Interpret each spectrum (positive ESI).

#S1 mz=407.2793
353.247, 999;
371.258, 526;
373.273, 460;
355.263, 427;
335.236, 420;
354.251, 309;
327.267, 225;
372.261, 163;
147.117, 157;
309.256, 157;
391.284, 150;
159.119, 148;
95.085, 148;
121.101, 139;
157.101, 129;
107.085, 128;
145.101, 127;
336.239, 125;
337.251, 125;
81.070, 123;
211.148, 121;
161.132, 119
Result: The ion is C24H39O5+. Likely class: Steroids and steroid derivatives. Observed at 4.7 min.
Assigned peaks: 371.258 C24H35O3+ (loss of 2 H2O) | 353.247 C24H33O2+ (loss of 3 H2O) | 335.236 C24H31O+ (loss of H8O4) | 327.267 C23H35O+ (loss of CH4O4) | 309.256 C23H33+ (loss of CH6O5) | 211.148 C16H19+ | 161.132 C12H17+ | 157.101 C12H13+ | 147.117 C11H15+ | 145.101 C11H13+ | 121.101 C9H13+ | 107.085 C8H11+ | 95.085 C7H11+ | 81.070 C6H9+

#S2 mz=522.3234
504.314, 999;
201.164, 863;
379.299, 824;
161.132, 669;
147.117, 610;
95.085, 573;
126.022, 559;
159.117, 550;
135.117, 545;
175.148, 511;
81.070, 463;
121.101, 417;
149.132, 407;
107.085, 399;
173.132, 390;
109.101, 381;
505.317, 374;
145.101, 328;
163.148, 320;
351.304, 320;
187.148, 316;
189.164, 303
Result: Best ion formula, uncertain: C29H48NO5S+. Observed at 4.7 min.
Assigned peaks: 504.314 C29H46NO4S+ (loss of H2O) | 379.299 C27H39O+ | 351.304 C26H39+ | 201.164 C15H21+ | 189.164 C14H21+ | 187.148 C14H19+ | 175.148 C13H19+ | 173.132 C13H17+ | 163.148 C12H19+ | 161.132 C12H17+ | 159.117 C12H15+ | 149.132 C11H17+ | 147.117 C11H15+ | 145.101 C11H13+ | 135.117 C10H15+ | 126.022 C2H8NO3S+ | 121.101 C9H13+ | 109.101 C8H13+ | 107.085 C8H11+ | 95.085 C7H11+ | 81.070 C6H9+

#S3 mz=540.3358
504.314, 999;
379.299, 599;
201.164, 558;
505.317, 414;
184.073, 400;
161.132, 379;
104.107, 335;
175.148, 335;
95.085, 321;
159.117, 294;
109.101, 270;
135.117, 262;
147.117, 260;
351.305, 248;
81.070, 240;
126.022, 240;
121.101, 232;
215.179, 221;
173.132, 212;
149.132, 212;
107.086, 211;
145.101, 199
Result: Formula only (level 4): ion C29H50NO6S+; adduct uncertain. Observed at 4.7 min.
Assigned peaks: 504.314 C29H46NO4S+ (loss of 2 H2O) | 379.299 C27H39O+ | 351.305 C26H39+ | 215.179 C16H23+ | 201.164 C15H21+ | 184.073 C9H12O4+• | 175.148 C13H19+ | 173.132 C13H17+ | 161.132 C12H17+ | 159.117 C12H15+ | 149.132 C11H17+ | 147.117 C11H15+ | 145.101 C11H13+ | 135.117 C10H15+ | 126.022 C2H8NO3S+ | 121.101 C9H13+ | 109.101 C8H13+ | 107.086 C8H11+ | 104.107 C5H14NO+ | 95.085 C7H11+ | 81.070 C6H9+

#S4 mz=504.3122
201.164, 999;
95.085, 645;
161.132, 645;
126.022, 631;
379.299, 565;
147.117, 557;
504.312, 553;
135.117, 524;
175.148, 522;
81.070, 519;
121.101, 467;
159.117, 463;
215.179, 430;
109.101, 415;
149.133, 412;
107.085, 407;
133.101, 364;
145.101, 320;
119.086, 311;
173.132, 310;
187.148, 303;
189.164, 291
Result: Level 3: related to the [M+H-2H2O]+ ion of Tauro-Obeticholic acid, CCC1C(O)C2C3CCC(C(C)CCC(=O)NCCS(=O)(=O)O)C3(C)CCC2C2(C)CCC(O)CC12, with +C (+12.0000 Da). That gives C29H46NO4S+. The scaffold is a hypothesis. May be an in-source fragment of S2. Observed at 4.7 min.
Assigned peaks: 504.312 C29H46NO4S+ precursor | 379.299 C27H39O+ | 215.179 C16H23+ | 201.164 C15H21+ | 189.164 C14H21+ | 187.148 C14H19+ | 175.148 C13H19+ | 173.132 C13H17+ | 161.132 C12H17+ | 159.117 C12H15+ | 149.133 C11H17+ | 147.117 C11H15+ | 145.101 C11H13+ | 135.117 C10H15+ | 133.101 C10H13+ | 126.022 C2H8NO3S+ | 121.101 C9H13+ | 119.086 C9H11+ | 109.101 C8H13+ | 107.085 C8H11+ | 95.085 C7H11+ | 81.070 C6H9+

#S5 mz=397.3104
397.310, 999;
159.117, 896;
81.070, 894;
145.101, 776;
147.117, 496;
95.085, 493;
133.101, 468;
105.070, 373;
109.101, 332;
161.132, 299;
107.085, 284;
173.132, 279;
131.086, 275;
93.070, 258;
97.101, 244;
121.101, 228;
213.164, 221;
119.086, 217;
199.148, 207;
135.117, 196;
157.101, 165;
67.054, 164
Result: The ion is C27H41O2+. Likely class: Steroids and steroid derivatives. Observed at 4.7 min.
Assigned peaks: 397.310 C27H41O2+ precursor | 213.164 C16H21+ | 199.148 C15H19+ | 173.132 C13H17+ | 161.132 C12H17+ | 159.117 C12H15+ | 157.101 C12H13+ | 147.117 C11H15+ | 145.101 C11H13+ | 135.117 C10H15+ | 133.101 C10H13+ | 131.086 C10H11+ | 121.101 C9H13+ | 119.086 C9H11+ | 109.101 C8H13+ | 107.085 C8H11+ | 105.070 C8H9+ | 97.101 C7H13+ | 95.085 C7H11+ | 93.070 C7H9+ | 81.070 C6H9+ | 67.054 C5H7+

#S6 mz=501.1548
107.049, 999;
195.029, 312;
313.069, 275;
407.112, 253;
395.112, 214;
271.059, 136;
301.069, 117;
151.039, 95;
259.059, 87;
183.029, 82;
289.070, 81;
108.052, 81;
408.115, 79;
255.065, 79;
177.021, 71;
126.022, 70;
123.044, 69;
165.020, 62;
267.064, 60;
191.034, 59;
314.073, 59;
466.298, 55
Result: Likely formula C29H24O8 ([M+H]+, ion C29H25O8+). Likely class: Diarylheptanoids. Observed at 4.7 min.
Ranked candidates for C29H24O8 [M+H]+: gericudranin D, O=C1c2c(O)c(Cc3ccc(O)cc3)c(O)c(Cc3ccc(O)cc3)c2OC(c2ccc(O)cc2)C1O: 0.13 | none of these: 0.87
Assigned peaks: 407.112 C23H19O7+ (loss of C6H6O) | 395.112 C22H19O7+ | 313.069 C17H13O6+ | 301.069 C16H13O6+ | 289.070 C15H13O6+ | 271.059 C15H11O5+ | 267.064 C16H11O4+ | 259.059 C14H11O5+ | 255.065 C15H11O4+ | 195.029 C9H7O5+ | 191.034 C10H7O4+ | 183.029 C8H7O5+ | 151.039 C8H7O3+ | 123.044 C7H7O2+ | 107.049 C7H7O+

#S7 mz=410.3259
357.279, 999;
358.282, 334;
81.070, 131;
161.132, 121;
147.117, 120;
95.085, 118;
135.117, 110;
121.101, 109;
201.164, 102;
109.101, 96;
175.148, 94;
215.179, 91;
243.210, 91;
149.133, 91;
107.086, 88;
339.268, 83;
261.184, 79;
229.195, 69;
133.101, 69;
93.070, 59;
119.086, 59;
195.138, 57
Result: ChenoDeoxyCholic acid, C24H40O4, [M+NH4]+, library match (level 2). SMILES CC(CCC(=O)O)C1CCC2C3C(O)CC4CC(O)CCC4(C)C3CCC12C Could also be Deoxycholic acid (CC(CCC(=O)O)C1CCC2C3CCC4CC(O)CCC4(C)C3CC(O)C12C). Belongs to Lipids and lipid-like molecules > Steroids and steroid derivatives. Observed at 4.7 min.
Assigned peaks: 357.279 C24H37O2+ (loss of 2 H2O + NH3) | 339.268 C24H35O+ (loss of H9NO3) | 215.179 C16H23+ | 201.164 C15H21+ | 195.138 C12H19O2+ | 175.148 C13H19+ | 161.132 C12H17+ | 149.133 C11H17+ | 147.117 C11H15+ | 135.117 C10H15+ | 133.101 C10H13+ | 121.101 C9H13+ | 119.086 C9H11+ | 109.101 C8H13+ | 107.086 C8H11+ | 95.085 C7H11+ | 93.070 C7H9+ | 81.070 C6H9+

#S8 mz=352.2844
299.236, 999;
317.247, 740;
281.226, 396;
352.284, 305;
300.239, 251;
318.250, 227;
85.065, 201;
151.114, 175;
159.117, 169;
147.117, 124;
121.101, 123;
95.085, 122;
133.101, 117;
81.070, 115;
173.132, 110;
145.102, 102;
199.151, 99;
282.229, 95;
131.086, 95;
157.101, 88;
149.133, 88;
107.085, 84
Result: The ion is C21H38NO3+. Likely class: Steroids and steroid derivatives. Observed at 4.8 min.
Assigned peaks: 352.284 C21H38NO3+ precursor | 317.247 C21H33O2+ (loss of H2O + NH3) | 299.236 C21H31O+ (loss of 2 H2O + NH3) | 281.226 C21H29+ (loss of H9NO3) | 173.132 C13H17+ | 159.117 C12H15+ | 157.101 C12H13+ | 149.133 C11H17+ | 147.117 C11H15+ | 145.102 C11H13+ | 133.101 C10H13+ | 131.086 C10H11+ | 121.101 C9H13+ | 107.085 C8H11+ | 95.085 C7H11+ | 85.065 C5H9O+ | 81.070 C6H9+

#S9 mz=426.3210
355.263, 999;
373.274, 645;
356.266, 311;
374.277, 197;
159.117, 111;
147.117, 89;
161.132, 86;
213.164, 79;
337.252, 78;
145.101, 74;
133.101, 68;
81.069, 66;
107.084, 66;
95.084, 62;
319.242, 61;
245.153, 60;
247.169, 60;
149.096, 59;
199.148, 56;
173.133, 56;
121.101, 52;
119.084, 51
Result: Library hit: cholic acid; C24H40O5; [M+NH4]+; C1(C(C)CCC(=O)O)CCC2C3C(O)CC4CC(O)CCC4(C)C3CC(O)C12C. Compound class: Steroids and steroid derivatives. Observed at 4.8 min.
Assigned peaks: 373.274 C24H37O3+ (loss of 2 H2O + NH3) | 355.263 C24H35O2+ (loss of H9NO3) | 337.252 C24H33O+ (loss of H11NO4) | 213.164 C16H21+ | 199.148 C15H19+ | 173.133 C13H17+ | 161.132 C12H17+ | 159.117 C12H15+ | 147.117 C11H15+ | 145.101 C11H13+ | 133.101 C10H13+ | 121.101 C9H13+

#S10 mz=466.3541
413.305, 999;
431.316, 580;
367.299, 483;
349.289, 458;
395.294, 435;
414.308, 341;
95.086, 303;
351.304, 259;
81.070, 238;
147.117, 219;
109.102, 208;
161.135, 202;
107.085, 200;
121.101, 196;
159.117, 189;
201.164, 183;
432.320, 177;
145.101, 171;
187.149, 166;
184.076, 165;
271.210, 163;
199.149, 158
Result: Likely formula C27H44O5 ([M+NH4]+, ion C27H48NO5+). Observed at 4.8 min.
Assigned peaks: 431.316 C27H43O4+ (loss of H2O + NH3) | 413.305 C27H41O3+ (loss of 2 H2O + NH3) | 395.294 C27H39O2+ (loss of H9NO3) | 367.299 C26H39O+ (loss of CH9NO4) | 351.304 C26H39+ | 349.289 C26H37+ | 201.164 C15H21+ | 199.149 C15H19+ | 187.149 C14H19+ | 184.076 C12H10NO+ | 159.117 C12H15+ | 147.117 C11H15+ | 145.101 C11H13+ | 121.101 C9H13+ | 107.085 C8H11+ | 95.086 C7H11+ | 81.070 C6H9+

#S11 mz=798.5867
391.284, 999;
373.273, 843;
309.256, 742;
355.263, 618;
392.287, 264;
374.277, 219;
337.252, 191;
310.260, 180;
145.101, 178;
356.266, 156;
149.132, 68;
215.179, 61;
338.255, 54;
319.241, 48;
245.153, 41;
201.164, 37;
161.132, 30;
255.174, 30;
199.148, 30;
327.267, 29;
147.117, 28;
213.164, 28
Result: The ion is C48H80NO8+. This ion alone may not settle the call. Observed at 4.8 min.
Assigned peaks: 391.284 C24H39O4+ | 373.273 C24H37O3+ | 355.263 C24H35O2+ | 337.252 C24H33O+ | 319.241 C24H31+ | 309.256 C23H33+ | 245.153 C16H21O2+ | 215.179 C16H23+ | 149.132 C11H17+ | 145.101 C11H13+

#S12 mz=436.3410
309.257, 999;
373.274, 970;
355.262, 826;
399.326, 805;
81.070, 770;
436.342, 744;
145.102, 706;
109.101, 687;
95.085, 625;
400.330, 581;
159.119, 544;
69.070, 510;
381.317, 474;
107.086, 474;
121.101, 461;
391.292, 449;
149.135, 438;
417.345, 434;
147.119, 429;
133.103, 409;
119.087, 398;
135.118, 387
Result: The ion is C26H46NO4+. Likely class: Steroids and steroid derivatives. Observed at 4.8 min.
Assigned peaks: 436.342 C26H46NO4+ precursor | 373.274 C24H37O3+ (loss of C2H9NO) | 355.262 C24H35O2+ (loss of C2H11NO2) | 309.257 C23H33+ | 145.102 C11H13+ | 121.101 C9H13+ | 109.101 C8H13+ | 107.086 C8H11+ | 95.085 C7H11+ | 81.070 C6H9+ | 69.070 C5H9+

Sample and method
Organism or sample type: Mus musculus
MS platform: Q-Exactive
Study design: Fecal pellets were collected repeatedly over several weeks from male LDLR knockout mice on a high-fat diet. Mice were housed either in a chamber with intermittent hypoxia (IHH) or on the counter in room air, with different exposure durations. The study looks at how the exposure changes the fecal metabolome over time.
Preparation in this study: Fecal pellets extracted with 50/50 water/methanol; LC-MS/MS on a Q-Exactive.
Genotype: LDLR knockout
Treatment: intermittent hypoxia (IHH)
Medium: high-fat diet
Latitude and longitude as deposited: 32.84 N, 117.26 W
Cage: 9
Material: feces
Extract: 50/50 water/methanol
Time: collection 8
Dose: 4 weeks
Setting: In chamber
Title: Mouse Fecal Metabolites
Repository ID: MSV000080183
